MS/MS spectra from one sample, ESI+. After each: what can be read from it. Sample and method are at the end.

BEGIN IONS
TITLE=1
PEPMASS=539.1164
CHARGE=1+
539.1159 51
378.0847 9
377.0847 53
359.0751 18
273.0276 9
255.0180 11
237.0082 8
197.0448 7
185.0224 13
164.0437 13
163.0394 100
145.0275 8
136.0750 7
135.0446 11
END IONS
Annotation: [M+Na]+ of C25H24O12: Isochlorogenic acid A, O=C(C=Cc1ccc(O)c(O)c1)OC1CC(O)(C(=O)O)CC(OC(=O)C=Cc2ccc(O)c(O)c2)C1O, or an isomer much like it. It comes off at 3.9 min.
Peak formulas, by exact mass: 539.1159 = precursor; 377.0847 = C16H18NaO9+; 359.0751 = C16H16NaO8+; 197.0448 = C9H9O5+; 185.0224 = C9H6NaO3+; 163.0394 = C9H7O3+; 145.0275 = C7H6NaO2+; 135.0446 = C8H7O2+
Chance of each structure for C25H24O12 [M+Na]+: 0.28 Isochlorogenic acid A, O=C(C=Cc1ccc(O)c(O)c1)OC1CC(O)(C(=O)O)CC(OC(=O)C=Cc2ccc(O)c(O)c2)C1O; 0.12 O=C(C=Cc1ccc(O)c(O)c1)OC1CC(OC(=O)C=Cc2ccc(O)c(O)c2)C(O)C(O)(C(=O)O)C1; 0.09 1,4-Dicaffeoylquinic acid, O=C(C=Cc1ccc(O)c(O)c1)OC1C(O)CC(OC(=O)C=Cc2ccc(O)c(O)c2)(C(=O)O)CC1O; 0.06 O=C(C=Cc1ccc(O)c(O)c1)OC1CCC(OC(=O)C=Cc2ccc(O)c(O)c2)(C(=O)O)C(O)C1O; 0.05 O=C(C=Cc1ccc(O)c(O)c1)OC1CC(O)(C(=O)O)CC(O)C1OC(=O)C=Cc1cccc(O)c1O; 0.40 none of these

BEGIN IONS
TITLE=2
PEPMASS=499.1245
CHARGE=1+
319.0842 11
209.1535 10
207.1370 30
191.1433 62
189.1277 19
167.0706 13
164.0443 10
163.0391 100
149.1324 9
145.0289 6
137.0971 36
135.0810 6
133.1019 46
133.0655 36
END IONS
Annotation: Ion formula C25H23O11+; adduct and structure open. It comes off at 3.9 min.
Peak formulas, by exact mass: 319.0842 = C16H15O7+; 189.1277 = C13H17O+; 167.0706 = C9H11O3+; 163.0391 = C9H7O3+; 145.0289 = C9H5O2+; 137.0971 = C9H13O+; 135.0810 = C9H11O+; 133.1019 = C10H13+; 133.0655 = C9H9O+
Chance of each structure: 0.11 1,4-Dicaffeoylquinic acid, O=C(C=Cc1ccc(O)c(O)c1)OC1C(O)CC(OC(=O)C=Cc2ccc(O)c(O)c2)(C(=O)O)CC1O as [M+H-H2O]+; 0.09 Isochlorogenic acid A, O=C(C=Cc1ccc(O)c(O)c1)OC1CC(O)(C(=O)O)CC(OC(=O)C=Cc2ccc(O)c(O)c2)C1O as [M+H-H2O]+; 0.06 Cynarin, O=C(C=Cc1ccc(O)c(O)c1)OC1CC(OC(=O)C=Cc2ccc(O)c(O)c2)(C(=O)O)CC(O)C1O as [M+H-H2O]+; 0.06 3,4-di-O-caffeoylquinic acid, O=C(C=Cc1ccc(O)c(O)c1)OC1CC(O)(C(=O)O)CC(O)C1OC(=O)C=Cc1ccc(O)c(O)c1 as [M+H-H2O]+; 0.06 3,4-Dicaffeoyl-1,5-quinolactone, O=C(C=Cc1ccc(O)c(O)c1)OC1CC2(O)CC(OC2=O)C1OC(=O)C=Cc1ccc(O)c(O)c1 as [M+H]+; 0.62 none of these

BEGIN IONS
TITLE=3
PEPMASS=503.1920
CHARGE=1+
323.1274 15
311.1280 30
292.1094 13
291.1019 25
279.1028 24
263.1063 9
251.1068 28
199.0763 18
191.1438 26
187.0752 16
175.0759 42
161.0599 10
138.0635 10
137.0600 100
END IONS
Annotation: Ion formula C26H31O10+; adduct and structure open. It comes off at 4.0 min.
Peak formulas, by exact mass: 311.1280 = C19H19O4+; 292.1094 = C19H16O3+•; 291.1019 = C19H15O3+; 279.1028 = C18H15O3+; 251.1068 = C17H15O2+; 199.0763 = C13H11O2+; 191.1438 = C13H19O+; 187.0752 = C12H11O2+; 175.0759 = C11H11O2+; 161.0599 = C10H9O2+; 137.0600 = C8H9O2+

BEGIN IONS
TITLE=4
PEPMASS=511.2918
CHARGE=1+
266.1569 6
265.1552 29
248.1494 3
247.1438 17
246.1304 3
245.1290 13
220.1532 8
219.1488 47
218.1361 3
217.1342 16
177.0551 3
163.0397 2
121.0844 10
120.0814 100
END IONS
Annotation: Ion formula C28H39N4O5+; adduct and structure open. Class: Polypeptides. It comes off at 4.4 min.
Peak formulas, by exact mass: 265.1552 = C14H21N2O3+; 245.1290 = C14H17N2O2+; 217.1342 = C13H17N2O+; 120.0814 = C8H10N+

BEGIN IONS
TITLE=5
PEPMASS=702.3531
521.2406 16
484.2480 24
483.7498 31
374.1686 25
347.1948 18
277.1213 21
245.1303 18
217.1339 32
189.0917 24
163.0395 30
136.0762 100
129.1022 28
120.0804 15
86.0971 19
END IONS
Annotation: Unknown. It comes off at 4.4 min.

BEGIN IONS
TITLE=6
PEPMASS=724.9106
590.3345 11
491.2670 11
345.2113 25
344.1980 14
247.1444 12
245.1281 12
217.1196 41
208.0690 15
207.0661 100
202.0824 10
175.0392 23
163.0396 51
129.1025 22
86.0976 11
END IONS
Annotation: Not annotated. It comes off at 4.5 min.

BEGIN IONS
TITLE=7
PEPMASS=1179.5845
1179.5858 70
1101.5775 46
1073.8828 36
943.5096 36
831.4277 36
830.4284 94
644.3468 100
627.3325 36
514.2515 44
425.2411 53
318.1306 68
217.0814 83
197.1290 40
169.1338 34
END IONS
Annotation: No annotation. It comes off at 4.7 min.

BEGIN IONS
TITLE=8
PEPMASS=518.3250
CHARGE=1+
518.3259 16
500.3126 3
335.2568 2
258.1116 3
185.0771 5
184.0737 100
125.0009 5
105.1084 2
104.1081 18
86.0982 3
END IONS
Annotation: Fragments are those of a lysophosphatidylcholine. Mass fits LPC 18:3, C26H48NO7P, as [M+H]+. It comes off at 6.5 min.
Peak formulas, by exact mass: 518.3259 = precursor; 184.0737 = C5H15NO4P+; 125.0009 = C2H6O4P+; 104.1081 = C5H14NO+

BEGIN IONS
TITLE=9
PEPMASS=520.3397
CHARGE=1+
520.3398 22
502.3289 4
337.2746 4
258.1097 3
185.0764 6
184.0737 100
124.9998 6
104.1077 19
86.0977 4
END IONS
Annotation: LPC 18:2, C26H50NO7P, [M+H]+; lysophosphatidylcholine by its class-specific fragments. It comes off at 6.8 min.
Peak formulas, by exact mass: 520.3398 = precursor; 184.0737 = C5H15NO4P+; 124.9998 = C2H6O4P+; 104.1077 = C5H14NO+

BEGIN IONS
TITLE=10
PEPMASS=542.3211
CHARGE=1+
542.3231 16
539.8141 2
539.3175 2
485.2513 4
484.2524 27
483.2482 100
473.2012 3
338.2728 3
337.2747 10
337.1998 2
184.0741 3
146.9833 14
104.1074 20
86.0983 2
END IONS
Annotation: Likely formula C26H50NO7P ([M+Na]+, ion C26H50NNaO7P+). It comes off at 6.8 min.
Peak formulas, by exact mass: 542.3231 = precursor; 483.2482 = C23H41NaO7P+ (loss of C3H9N); 337.2747 = C21H37O3+; 146.9833 = C2H5NaO4P+; 104.1074 = C5H14NO+

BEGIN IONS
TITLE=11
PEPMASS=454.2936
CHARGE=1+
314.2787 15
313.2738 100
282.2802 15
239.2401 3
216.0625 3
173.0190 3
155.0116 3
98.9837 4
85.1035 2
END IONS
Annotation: LPE 16:0, C21H44NO7P, [M+H]+; lysophosphatidylethanolamine by its class-specific fragments. The spectrum gives chain length, not branching or attachment site. It comes off at 7.0 min.
Peak formulas, by exact mass: 313.2738 = C19H37O3+; 282.2802 = C18H36NO+

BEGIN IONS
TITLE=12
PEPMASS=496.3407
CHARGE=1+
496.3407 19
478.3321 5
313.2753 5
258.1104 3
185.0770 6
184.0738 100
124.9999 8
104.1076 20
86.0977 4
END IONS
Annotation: lysophosphatidylcholine; LPC 16:0; C24H50NO7P; [M+H]+. It comes off at 7.0 min.
Peak formulas, by exact mass: 496.3407 = precursor; 478.3321 = C24H49NO6P+ (loss of H2O); 313.2753 = C19H37O3+; 184.0738 = C5H15NO4P+; 124.9999 = C2H6O4P+; 104.1076 = C5H14NO+; 86.0977 = C5H12N+

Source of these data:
Source given for the study: food metagenome
Acquired on: maXis
Preparation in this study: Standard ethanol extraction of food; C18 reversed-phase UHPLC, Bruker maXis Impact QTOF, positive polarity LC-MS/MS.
This injection: extract: ethanol; material: Sweet_potato_baked_peel_eaten_fat_added_in_cooking; method: C18 UHPLC, positive mode, maXis Impact
Study: GFOP - Food - plate26 fruit/veg mixed
MassIVE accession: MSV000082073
